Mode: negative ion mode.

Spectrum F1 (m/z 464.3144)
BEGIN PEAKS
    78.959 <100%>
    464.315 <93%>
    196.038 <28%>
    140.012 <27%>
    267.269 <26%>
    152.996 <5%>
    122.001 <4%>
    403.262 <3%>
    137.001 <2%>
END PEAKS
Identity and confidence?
The ion is C23H47NO6P-. Likely class: Glycerophospholipids. tR 631 s. Collision energy 40.
Fragment ions: 464.315 C23H47NO6P- (precursor); 267.269 C18H35O- (C5H12NO5P lost); 196.038 C5H11NO5P-; 152.996 C3H6O5P-; 140.012 C2H7NO4P-; 122.001 C2H5NO3P-; 78.959 O3P-

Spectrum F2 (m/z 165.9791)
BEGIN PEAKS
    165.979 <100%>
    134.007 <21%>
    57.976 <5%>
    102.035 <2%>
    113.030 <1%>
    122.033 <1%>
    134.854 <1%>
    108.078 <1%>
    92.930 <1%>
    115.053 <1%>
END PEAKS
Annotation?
Best structure, with high confidence: 2-Mercaptobenzothiazole, Sc1nc2ccccc2s1 (C7H5NS2, [M-H]-). Likely class: Benzothiazoles. tR 640 s. Collision energy 40.
Chance of each structure for C7H5NS2 [M-H]-: 2-Mercaptobenzothiazole, Sc1nc2ccccc2s1: 0.92; other: 0.08
Fragment ions: 165.979 C7H4NS2- (precursor); 134.007 C7H4NS- (S lost); 102.035 C7H4N- (S2 lost); 57.976 CNS- (C6H4S lost)

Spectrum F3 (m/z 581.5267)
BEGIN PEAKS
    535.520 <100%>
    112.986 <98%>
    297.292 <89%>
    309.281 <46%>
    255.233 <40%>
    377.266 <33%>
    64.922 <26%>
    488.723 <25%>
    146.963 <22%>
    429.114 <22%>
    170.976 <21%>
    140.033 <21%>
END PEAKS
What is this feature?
The ion is C35H69N2O4-. Likely class: Fatty Acyls. tR 648 s. Collision energy 40.
Fragment ions: 535.520 C34H67N2O2- (CH2O2 lost); 309.281 C20H37O2-; 297.292 C18H37N2O-; 255.233 C16H31O2-

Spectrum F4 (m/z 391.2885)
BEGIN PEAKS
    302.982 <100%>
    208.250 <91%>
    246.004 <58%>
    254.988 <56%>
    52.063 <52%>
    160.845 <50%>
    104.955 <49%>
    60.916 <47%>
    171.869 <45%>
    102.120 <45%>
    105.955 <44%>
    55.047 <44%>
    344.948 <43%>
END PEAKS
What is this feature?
Unknown. tR 649 s. Collision energy 40.

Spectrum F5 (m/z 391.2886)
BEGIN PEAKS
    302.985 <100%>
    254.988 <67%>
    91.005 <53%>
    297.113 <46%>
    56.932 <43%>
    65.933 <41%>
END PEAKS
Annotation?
No confident match or formula. tR 662 s. Collision energy 40.

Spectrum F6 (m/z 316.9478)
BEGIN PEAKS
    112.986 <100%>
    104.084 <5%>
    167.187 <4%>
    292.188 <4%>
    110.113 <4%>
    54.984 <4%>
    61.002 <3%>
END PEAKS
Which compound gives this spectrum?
Unassigned. tR 674 s. Collision energy 40.

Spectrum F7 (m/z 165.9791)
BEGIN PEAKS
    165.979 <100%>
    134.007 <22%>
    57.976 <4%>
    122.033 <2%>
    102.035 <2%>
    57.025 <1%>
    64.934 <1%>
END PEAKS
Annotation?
Best structure, with high confidence: 2-Mercaptobenzothiazole, Sc1nc2ccccc2s1 (C7H5NS2, [M-H]-). Likely class: Benzothiazoles. tR 679 s. Collision energy 40.
Chance of each structure for C7H5NS2 [M-H]-: 2-Mercaptobenzothiazole, Sc1nc2ccccc2s1: 0.93; other: 0.07
Fragment ions: 165.979 C7H4NS2- (precursor); 134.007 C7H4NS- (S lost); 102.035 C7H4N- (S2 lost); 57.976 CNS- (C6H4S lost)

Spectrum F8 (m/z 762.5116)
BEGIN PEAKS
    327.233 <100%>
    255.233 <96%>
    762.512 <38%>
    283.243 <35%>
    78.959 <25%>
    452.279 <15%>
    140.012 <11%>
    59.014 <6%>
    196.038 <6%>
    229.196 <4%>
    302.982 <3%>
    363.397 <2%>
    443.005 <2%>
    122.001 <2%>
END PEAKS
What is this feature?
Lipid PE 38:6 (C43H74NO8P, [M-H]-); chains and positions are not fixed. tR 720 s. Collision energy 40.
Fragment ions: 762.512 C43H73NO8P- (precursor); 452.279 C21H43NO7P-; 327.233 C22H31O2-; 283.243 C21H31-; 255.233 C16H31O2-; 196.038 C5H11NO5P-; 140.012 C2H7NO4P-; 78.959 O3P-; 59.014 C2H3O2-

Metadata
Species: Mus musculus
Mass spectrometer: Thermo Q Exactive HF hybrid Orbitrap
Method: negative mode, BEH C18
Genotype: wild type
Time: 2 days
Material: brown adipose tissue
Treatment: cold exposure 4 C
Title: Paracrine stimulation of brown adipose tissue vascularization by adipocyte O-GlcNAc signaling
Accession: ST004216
